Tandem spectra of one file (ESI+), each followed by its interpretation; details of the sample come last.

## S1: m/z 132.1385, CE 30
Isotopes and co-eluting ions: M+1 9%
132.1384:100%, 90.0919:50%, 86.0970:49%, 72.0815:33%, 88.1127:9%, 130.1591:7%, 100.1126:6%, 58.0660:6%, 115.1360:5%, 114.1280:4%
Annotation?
The ion is C7H18NO+. Class: Organonitrogen compounds. (p = 1.00). RT 859 s.
Peaks:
- 58.0660 C3H8N+ (loss of C4H10O)
- 72.0815 C4H10N+ (loss of C3H8O)
- 86.0970 C5H12N+ (loss of C2H6O)
- 88.1127 C5H14N+ (loss of C2H4O)
- 90.0919 C4H12NO+ (loss of C3H6)
- 100.1126 C6H14N+ (loss of CH4O)
- 114.1280 C7H16N+ (loss of H2O)
- 132.1384 precursor

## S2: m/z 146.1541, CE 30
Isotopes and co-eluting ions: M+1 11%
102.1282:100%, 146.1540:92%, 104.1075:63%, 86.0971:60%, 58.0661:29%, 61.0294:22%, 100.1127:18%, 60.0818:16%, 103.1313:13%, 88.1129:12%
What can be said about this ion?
The ion is C8H20NO+. Class: Organonitrogen compounds. (p = 0.93). RT 871 s.
Peaks:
- 58.0661 C3H8N+ (loss of C5H12O)
- 60.0818 C3H10N+ (loss of C5H10O)
- 86.0971 C5H12N+ (loss of C3H8O)
- 88.1129 C5H14N+ (loss of C3H6O)
- 100.1127 C6H14N+ (loss of C2H6O)
- 102.1282 C6H16N+ (loss of C2H4O)
- 104.1075 C5H14NO+ (loss of C3H6)
- 146.1540 precursor

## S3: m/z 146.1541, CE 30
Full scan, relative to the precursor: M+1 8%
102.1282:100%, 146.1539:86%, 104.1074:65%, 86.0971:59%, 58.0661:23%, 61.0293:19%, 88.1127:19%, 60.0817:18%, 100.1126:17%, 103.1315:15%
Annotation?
The ion is C8H20NO+. Class: Organonitrogen compounds. (p = 0.93). RT 859 s.
Peaks:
- 58.0661 C3H8N+ (loss of C5H12O)
- 60.0817 C3H10N+ (loss of C5H10O)
- 86.0971 C5H12N+ (loss of C3H8O)
- 88.1127 C5H14N+ (loss of C3H6O)
- 100.1126 C6H14N+ (loss of C2H6O)
- 102.1282 C6H16N+ (loss of C2H4O)
- 104.1074 C5H14NO+ (loss of C3H6)
- 146.1539 precursor

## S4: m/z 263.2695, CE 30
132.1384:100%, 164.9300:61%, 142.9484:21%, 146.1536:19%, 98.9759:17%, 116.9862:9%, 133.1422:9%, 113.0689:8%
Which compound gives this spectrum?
The ion is C14H35N2O2+. Class: Organonitrogen compounds. Another ion of the same compound would help confirm this. (p = 0.92). RT 870 s.
Peaks:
- 132.1384 C7H18NO+
- 146.1536 C8H20NO+

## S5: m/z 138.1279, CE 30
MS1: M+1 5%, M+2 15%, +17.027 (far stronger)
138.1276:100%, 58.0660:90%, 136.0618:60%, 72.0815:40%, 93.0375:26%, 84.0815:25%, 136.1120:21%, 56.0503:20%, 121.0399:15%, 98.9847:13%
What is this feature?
The ion is C9H16N+. (p = 0.90). RT 866 s.
Peaks:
- 56.0503 C3H6N+ (loss of C6H10)
- 58.0660 C3H8N+ (loss of C6H8)
- 72.0815 C4H10N+ (loss of C5H6)
- 84.0815 C5H10N+ (loss of C4H6)
- 138.1276 precursor

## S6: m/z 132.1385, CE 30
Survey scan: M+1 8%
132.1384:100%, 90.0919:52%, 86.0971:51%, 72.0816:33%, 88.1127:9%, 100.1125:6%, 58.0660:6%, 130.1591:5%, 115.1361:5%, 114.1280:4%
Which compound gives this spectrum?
The ion is C7H18NO+. Class: Organonitrogen compounds. (p = 1.00). RT 870 s.
Peaks:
- 58.0660 C3H8N+ (loss of C4H10O)
- 72.0816 C4H10N+ (loss of C3H8O)
- 86.0971 C5H12N+ (loss of C2H6O)
- 88.1127 C5H14N+ (loss of C2H4O)
- 90.0919 C4H12NO+ (loss of C3H6)
- 100.1125 C6H14N+ (loss of CH4O)
- 114.1280 C7H16N+ (loss of H2O)
- 132.1384 precursor

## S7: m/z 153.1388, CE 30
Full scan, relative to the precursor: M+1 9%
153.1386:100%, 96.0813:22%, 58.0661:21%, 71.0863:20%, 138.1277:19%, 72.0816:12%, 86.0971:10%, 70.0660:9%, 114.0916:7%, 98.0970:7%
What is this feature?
The ion is C9H17N2+. (p = 0.99). RT 860 s.
Peaks:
- 58.0661 C3H8N+ (loss of C6H9N)
- 70.0660 C4H8N+ (loss of C5H9N)
- 71.0863 C5H11+ (loss of C4H6N2)
- 72.0816 C4H10N+ (loss of C5H7N)
- 86.0971 C5H12N+ (loss of C4H5N)
- 96.0813 C6H10N+ (loss of C3H7N)
- 98.0970 C6H12N+ (loss of C3H5N)
- 153.1386 precursor

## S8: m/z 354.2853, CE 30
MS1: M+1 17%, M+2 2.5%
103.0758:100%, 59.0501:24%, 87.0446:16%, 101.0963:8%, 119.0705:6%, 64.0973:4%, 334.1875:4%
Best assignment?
Ion C17H40NO6+, likely [M+NH4]+ of C17H36O6; structure open. Class: Organooxygen compounds. (p = 0.93). RT 862 s.
Possible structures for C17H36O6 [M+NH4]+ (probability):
- CCCCOCCOCCOCOCCOCCOCCCC, p=0.24
- none of these, p=0.76
Peaks:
- 59.0501 C3H7O+
- 87.0446 C4H7O2+
- 101.0963 C6H13O+
- 103.0758 C5H11O2+
- 119.0705 C5H11O3+

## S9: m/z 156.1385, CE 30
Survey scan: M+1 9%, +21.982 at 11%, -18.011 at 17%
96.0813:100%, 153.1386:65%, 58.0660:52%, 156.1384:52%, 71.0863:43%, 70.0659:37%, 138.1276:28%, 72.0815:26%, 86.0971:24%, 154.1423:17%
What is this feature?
Ion C9H18NO+, likely [M+H]+ of C9H17NO; structure open. (p = 0.94). RT 865 s.
Peaks:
- 58.0660 C3H8N+ (loss of C6H10O)
- 70.0659 C4H8N+ (loss of C5H10O)
- 71.0863 C5H11+ (loss of C4H7NO)
- 72.0815 C4H10N+ (loss of C5H8O)
- 86.0971 C5H12N+ (loss of C4H6O)
- 96.0813 C6H10N+ (loss of C3H8O)
- 138.1276 C9H16N+ (loss of H2O)
- 156.1384 precursor

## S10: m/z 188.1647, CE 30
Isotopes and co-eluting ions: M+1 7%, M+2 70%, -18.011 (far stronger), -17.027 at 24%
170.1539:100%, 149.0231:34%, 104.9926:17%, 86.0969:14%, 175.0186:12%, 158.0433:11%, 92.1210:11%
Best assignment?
The ion is C10H22NO2+. (p = 0.94). RT 866 s.
Peaks:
- 86.0969 C5H12N+
- 170.1539 C10H20NO+ (loss of H2O)

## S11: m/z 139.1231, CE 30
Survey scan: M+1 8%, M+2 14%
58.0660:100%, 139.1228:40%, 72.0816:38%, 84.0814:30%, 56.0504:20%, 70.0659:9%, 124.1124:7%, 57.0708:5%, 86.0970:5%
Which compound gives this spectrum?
The ion is C8H15N2+. (p = 1.00). RT 865 s.
Peaks:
- 56.0504 C3H6N+ (loss of C5H9N)
- 57.0708 C4H9+ (loss of C4H6N2)
- 58.0660 C3H8N+ (loss of C5H7N)
- 70.0659 C4H8N+ (loss of C4H7N)
- 72.0816 C4H10N+ (loss of C4H5N)
- 84.0814 C5H10N+ (loss of C3H5N)
- 86.0970 C5H12N+ (loss of C3H3N)
- 139.1228 precursor

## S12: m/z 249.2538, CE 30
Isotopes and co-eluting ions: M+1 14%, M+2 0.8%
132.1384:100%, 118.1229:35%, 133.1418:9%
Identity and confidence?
No annotation. RT 860 s.

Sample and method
Species: Homo sapiens
Instrument: Thermo Q Exactive Orbitrap
Study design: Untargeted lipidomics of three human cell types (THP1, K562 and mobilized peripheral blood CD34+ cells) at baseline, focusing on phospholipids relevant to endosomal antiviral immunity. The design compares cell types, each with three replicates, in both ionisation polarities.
This injection: genotype: IFITM3 overexpression; material: cultured cells; strain: K562; chromatography: Reversed phase; ACQUITY UPLC HSS T3 (150 x 2.1mm,1.8um); group: K562 Oe-IFITM3
Data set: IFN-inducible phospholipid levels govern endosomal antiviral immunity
